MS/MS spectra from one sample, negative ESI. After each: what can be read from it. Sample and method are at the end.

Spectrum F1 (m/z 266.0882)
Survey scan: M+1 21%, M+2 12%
1. 150.0403 1000
2. 133.0133 680
3. 96.9583 312
4. 96.9728 134
5. 176.0576 120 <C7H6N5O- loss of C3H6O3>
What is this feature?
Likely formula C10H13N5O4 ([M-H]-, ion C10H12N5O4-). It comes off at 221 s. Energy setting: 30.
Candidates for C10H13N5O4 [M-H]-, with the chance of each: 2'-Deoxyguanosine, N=c1nc(O)c2ncn(C3CC(O)C(CO)O3)c2[nH]1 (30%); Nc1nc2nn(C3CC(O)C(CO)O3)cc2c(=O)[nH]1 (7%); Nc1nc2ncn(CCC(CO)C(=O)O)c2c(=O)[nH]1 (in silico) (3%); none of these (60%)

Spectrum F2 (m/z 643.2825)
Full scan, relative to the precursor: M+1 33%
1. 643.2875 1000 <C31H48O12P- precursor>
2. 152.9952 46 <C3H6O5P->
3. 315.0465 26
4. 327.2292 24 <C15H36O5P->
5. 241.0112 16 <C6H10O8P->
6. 283.2436 15 <C21H31->
7. 333.0515 5 <C16H14O6P->
Which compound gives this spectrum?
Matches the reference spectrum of LPI 22:6: C31H49O12P, ion [M-H]-. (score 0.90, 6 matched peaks). It comes off at 225 s. Energy setting: 30.

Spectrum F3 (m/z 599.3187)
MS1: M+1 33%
1. 599.3194 1000 <C27H52O12P- precursor>
2. 283.2609 36
3. 315.0450 23
4. 241.0123 18
5. 419.2571 15 <C21H40O6P->
6. 152.9956 14 <C3H6O5P->
7. 419.2418 5
What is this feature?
[M-H]- of LPI 18:0, C27H53O12P; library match, given at the level the spectrum supports. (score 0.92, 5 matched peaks). It comes off at 233 s. Energy setting: 30.

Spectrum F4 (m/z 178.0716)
1. 60.9937 1000 <CHO3->
2. 59.0139 94 <C2H3O2->
3. 58.0060 63
4. 61.0190 47
Which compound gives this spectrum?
Composition C6H12NO5-; not identified further. It comes off at 259 s. Energy setting: 30.

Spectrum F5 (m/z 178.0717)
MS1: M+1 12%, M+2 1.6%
1. 60.9934 1000 <CHO3->
2. 59.0138 233 <C2H3O2->
3. 61.0179 110
4. 58.0065 70
Which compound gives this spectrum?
Composition C6H12NO5-; not identified further. It comes off at 263 s. Energy setting: 30.

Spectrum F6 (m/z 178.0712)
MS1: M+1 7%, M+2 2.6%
1. 60.9932 1000 <CHO3->
2. 59.0151 112
3. 58.0062 102
4. 61.0188 75
5. 60.0163 27
What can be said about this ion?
Composition C6H12NO5-; not identified further. It comes off at 265 s. Energy setting: 30.

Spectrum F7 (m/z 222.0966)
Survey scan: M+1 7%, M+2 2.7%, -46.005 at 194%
1. 59.0146 1000 <C2H3O2->
2. 71.0126 82
3. 100.0439 58
4. 57.9757 30
What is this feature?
Composition C8H16NO6-; not identified further. It comes off at 267 s. Energy setting: 30.

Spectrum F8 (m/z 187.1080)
1. 130.0882 1000 <C6H12NO2- loss of C2H3NO>
2. 59.0146 224 <C2H3O2->
3. 143.1137 175
4. 82.0675 132
Which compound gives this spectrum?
Likely formula C8H16N2O3 ([M-H]-, ion C8H15N2O3-). It comes off at 272 s. Energy setting: 30.
Candidates for C8H16N2O3 [M-H]-, with the chance of each: Gly-Leu, CC(C)CC(NC(=O)CN)C(=O)O (15%); Gly-Ile, CCC(C)C(NC(=O)CN)C(=O)O (15%); none of these (70%)

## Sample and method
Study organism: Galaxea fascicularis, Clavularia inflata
MS platform: ABI Sciex 6600 TripleTOF
Preparation in this study: Frozen holobiont ground, extracted with methanol/acetonitrile/water (2:2:1), dried, reconstituted in acetonitrile/water; HILIC (BEH Amide) LC-MS/MS on TripleTOF 6600, IDA, positive and negative modes.
Treatment: control (27 °C)
Time: 72 h
Method: HILIC, negative mode
Material: whole coral holobiont
Sample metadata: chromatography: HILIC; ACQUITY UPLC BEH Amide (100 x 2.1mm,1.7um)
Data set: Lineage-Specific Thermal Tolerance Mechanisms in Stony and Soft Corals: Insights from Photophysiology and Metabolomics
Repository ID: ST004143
